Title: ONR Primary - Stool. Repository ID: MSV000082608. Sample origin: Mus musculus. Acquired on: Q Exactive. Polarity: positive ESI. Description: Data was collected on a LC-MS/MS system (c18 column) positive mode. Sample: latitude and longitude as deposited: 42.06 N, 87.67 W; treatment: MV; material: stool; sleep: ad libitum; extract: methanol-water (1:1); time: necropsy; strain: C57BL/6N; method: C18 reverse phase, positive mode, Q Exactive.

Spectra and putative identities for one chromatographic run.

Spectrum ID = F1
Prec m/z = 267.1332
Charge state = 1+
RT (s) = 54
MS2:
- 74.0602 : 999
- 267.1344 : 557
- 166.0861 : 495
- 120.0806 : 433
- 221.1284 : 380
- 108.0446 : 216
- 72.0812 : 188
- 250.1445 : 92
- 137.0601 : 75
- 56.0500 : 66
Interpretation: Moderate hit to H-Thr-Phe-OH, CC(O)C(N)C(=O)NC(Cc1ccccc1)C(=O)O; C13H18N2O4 as [M+H]+. The formula is firmer than the structure. Belongs to Organic acids and derivatives / Carboxylic acids and derivatives.
Fragment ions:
- 56.0500: C3H6N+
- 72.0812: C4H10N+
- 74.0602: C3H8NO+
- 120.0806: C8H10N+
- 137.0601: C8H9O2+
- 166.0861: C9H12NO2+
- 221.1284: C12H17N2O2+ (loss of CH2O2)
- 267.1344: C13H19N2O4+ precursor

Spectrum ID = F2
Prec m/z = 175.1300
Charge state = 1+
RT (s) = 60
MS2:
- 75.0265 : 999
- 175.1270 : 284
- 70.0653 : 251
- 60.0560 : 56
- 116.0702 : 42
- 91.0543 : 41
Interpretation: Unknown.

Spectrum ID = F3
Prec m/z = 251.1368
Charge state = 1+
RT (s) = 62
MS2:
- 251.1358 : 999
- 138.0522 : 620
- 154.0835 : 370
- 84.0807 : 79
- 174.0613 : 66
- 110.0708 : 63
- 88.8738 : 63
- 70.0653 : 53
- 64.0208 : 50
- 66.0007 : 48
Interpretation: C11H20N2NaO3+; most likely C11H20N2O3 as [M+Na]+. No structure assigned. Class: Carboxylic acids and derivatives. Confidence 0.95.
Fragment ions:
- 70.0653: C4H8N+
- 84.0807: C5H10N+
- 138.0522: C5H9NNaO2+
- 154.0835: C6H13NNaO2+ (loss of C5H7NO)
- 251.1358: C11H20N2NaO3+ precursor
Possible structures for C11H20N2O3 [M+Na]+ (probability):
- Leucylproline, CC(C)CC(N)C(=O)N1CCCC1C(=O)O (19%)
- H-Ile-Pro-OH, CCC(C)C(N)C(=O)N1CCCC1C(=O)O (13%)
- Pro-ile, CCC(C)C(NC(=O)C1CCCN1)C(=O)O (5%)
- something else (63%)

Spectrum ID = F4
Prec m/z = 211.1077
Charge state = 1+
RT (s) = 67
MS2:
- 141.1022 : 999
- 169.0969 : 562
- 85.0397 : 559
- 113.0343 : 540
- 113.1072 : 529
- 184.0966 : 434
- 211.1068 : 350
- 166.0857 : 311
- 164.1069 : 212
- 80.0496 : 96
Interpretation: Composition C10H15N2O3+; not identified further. Confidence 0.94.
Fragment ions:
- 80.0496: C5H6N+
- 85.0397: C3H5N2O+
- 113.0343: C4H5N2O2+ (loss of C6H10O)
- 113.1072: C6H13N2+ (loss of C4H2O3)
- 141.1022: C7H13N2O+ (loss of C3H2O2)
- 166.0857: C9H12NO2+ (loss of CH3NO)
- 169.0969: C8H13N2O2+ (loss of C2H2O)
- 184.0966: C9H14NO3+ (loss of HCN)
- 211.1068: C10H15N2O3+ precursor

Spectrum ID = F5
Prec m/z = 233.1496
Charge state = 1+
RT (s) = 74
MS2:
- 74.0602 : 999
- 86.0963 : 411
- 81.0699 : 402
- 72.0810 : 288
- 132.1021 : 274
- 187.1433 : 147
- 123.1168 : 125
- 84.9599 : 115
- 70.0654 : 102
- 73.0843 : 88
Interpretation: C10H21N2O4+; most likely C10H20N2O4 as [M+H]+. No structure assigned. Class: Carboxylic acids and derivatives. Confidence 0.98.
Fragment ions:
- 70.0654: C4H8N+
- 72.0810: C4H10N+
- 74.0602: C3H8NO+
- 81.0699: C6H9+
- 86.0963: C5H12N+
- 123.1168: C9H15+
- 132.1021: C6H14NO2+
- 187.1433: C9H19N2O2+ (loss of CH2O2)

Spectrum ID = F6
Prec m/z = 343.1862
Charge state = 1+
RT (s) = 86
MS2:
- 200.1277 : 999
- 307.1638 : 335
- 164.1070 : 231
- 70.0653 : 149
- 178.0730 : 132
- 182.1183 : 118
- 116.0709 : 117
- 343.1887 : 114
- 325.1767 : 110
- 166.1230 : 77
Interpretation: C16H27N2O6+; most likely C16H26N2O6 as [M+H]+. No structure assigned. Class: Carboxylic acids and derivatives. Confidence 0.92.
Fragment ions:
- 70.0653: C4H8N+
- 116.0709: C5H10NO2+
- 164.1070: C10H14NO+
- 166.1230: C10H16NO+
- 178.0730: C9H10N2O2+•
- 182.1183: C10H16NO2+
- 200.1277: C10H18NO3+
- 307.1638: C16H23N2O4+ (loss of 2 H2O)
- 325.1767: C16H25N2O5+ (loss of H2O)
- 343.1887: C16H27N2O6+ precursor

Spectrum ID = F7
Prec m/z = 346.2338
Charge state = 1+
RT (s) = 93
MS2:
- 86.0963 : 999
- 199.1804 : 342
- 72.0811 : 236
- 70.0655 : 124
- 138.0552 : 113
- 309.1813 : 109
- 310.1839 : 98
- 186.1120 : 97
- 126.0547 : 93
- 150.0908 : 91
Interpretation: C16H32N3O5+; most likely C16H31N3O5 as [M+H]+. No structure assigned. Confidence 0.91.
Fragment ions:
- 70.0655: C4H8N+
- 72.0811: C4H10N+
- 86.0963: C5H12N+
- 126.0547: C6H8NO2+
- 138.0552: C7H8NO2+
- 150.0908: C9H12NO+
- 186.1120: C9H16NO3+
- 199.1804: C11H23N2O+

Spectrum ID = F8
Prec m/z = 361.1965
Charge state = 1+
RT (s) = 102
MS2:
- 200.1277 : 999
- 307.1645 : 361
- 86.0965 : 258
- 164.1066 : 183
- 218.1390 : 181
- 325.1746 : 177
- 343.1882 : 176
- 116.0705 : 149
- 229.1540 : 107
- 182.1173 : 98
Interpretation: C16H29N2O7+; most likely C16H28N2O7 as [M+H]+. No structure assigned. Class: Carboxylic acids and derivatives. Confidence 0.77.
Fragment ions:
- 86.0965: C5H12N+
- 116.0705: C5H10NO2+
- 164.1066: C10H14NO+
- 182.1173: C10H16NO2+
- 200.1277: C10H18NO3+
- 218.1390: C10H20NO4+
- 229.1540: C11H21N2O3+
- 307.1645: C16H23N2O4+ (loss of 3 H2O)
- 325.1746: C16H25N2O5+ (loss of 2 H2O)

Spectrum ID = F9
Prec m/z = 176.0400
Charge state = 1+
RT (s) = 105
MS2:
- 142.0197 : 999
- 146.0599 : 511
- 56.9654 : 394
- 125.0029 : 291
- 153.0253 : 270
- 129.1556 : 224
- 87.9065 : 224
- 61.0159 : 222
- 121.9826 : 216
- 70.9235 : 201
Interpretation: Unassigned.

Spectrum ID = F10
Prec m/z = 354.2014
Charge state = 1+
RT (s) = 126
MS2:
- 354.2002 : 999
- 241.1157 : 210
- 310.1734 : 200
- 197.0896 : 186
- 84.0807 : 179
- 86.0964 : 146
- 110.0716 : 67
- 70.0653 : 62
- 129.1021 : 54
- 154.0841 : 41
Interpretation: C15H29N3NaO5+; most likely C15H29N3O5 as [M+Na]+. No structure assigned. Confidence 0.93.
Fragment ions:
- 70.0653: C4H8N+
- 84.0807: C5H10N+
- 86.0964: C5H12N+
- 110.0716: C5H8N3+
- 129.1021: C6H13N2O+
- 154.0841: C6H13NNaO2+
- 197.0896: C7H14N2NaO3+
- 241.1157: C9H18N2NaO4+
- 310.1734: C13H25N3NaO4+ (loss of C2H4O)
- 354.2002: C15H29N3NaO5+ precursor
Possible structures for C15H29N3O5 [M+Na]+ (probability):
- Thr-Val-Leu, CC(C)CC(NC(=O)C(NC(=O)C(N)C(C)O)C(C)C)C(=O)O (7%)
- Thr-Val-Ile, CCC(C)C(NC(=O)C(NC(=O)C(N)C(C)O)C(C)C)C(=O)O (4%)
- something else (89%)

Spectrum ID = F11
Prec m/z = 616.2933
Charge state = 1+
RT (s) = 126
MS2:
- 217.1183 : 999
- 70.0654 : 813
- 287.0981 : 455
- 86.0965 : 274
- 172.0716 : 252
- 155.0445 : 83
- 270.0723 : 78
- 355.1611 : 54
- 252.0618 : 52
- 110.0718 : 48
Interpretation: C25H42N7O11+; most likely C25H41N7O11 as [M+H]+. No structure assigned. Class: Peptidomimetics. Confidence 0.93.
Fragment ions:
- 70.0654: C4H8N+
- 86.0965: C5H12N+
- 110.0718: C5H8N3+
- 155.0445: C6H7N2O3+
- 172.0716: C6H10N3O3+

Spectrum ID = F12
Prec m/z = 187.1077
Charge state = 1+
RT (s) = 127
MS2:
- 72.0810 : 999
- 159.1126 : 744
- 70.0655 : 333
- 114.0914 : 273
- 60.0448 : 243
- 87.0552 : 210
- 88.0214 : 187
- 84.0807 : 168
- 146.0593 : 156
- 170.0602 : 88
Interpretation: Composition C8H15N2O3+; not identified further. Confidence 0.98.
Fragment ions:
- 60.0448: C2H6NO+
- 70.0655: C4H8N+
- 72.0810: C4H10N+
- 84.0807: C5H10N+
- 87.0552: C3H7N2O+
- 114.0914: C6H12NO+ (loss of C2H3NO2)
- 159.1126: C7H15N2O2+ (loss of CO)
Possible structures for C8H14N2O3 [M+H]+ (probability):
- 3-(hydroxymethyl)-6-propan-2-ylpiperazine-2,5-dione, CC(C)C1NC(=O)C(CO)NC1=O (13%)
- something else (87%)
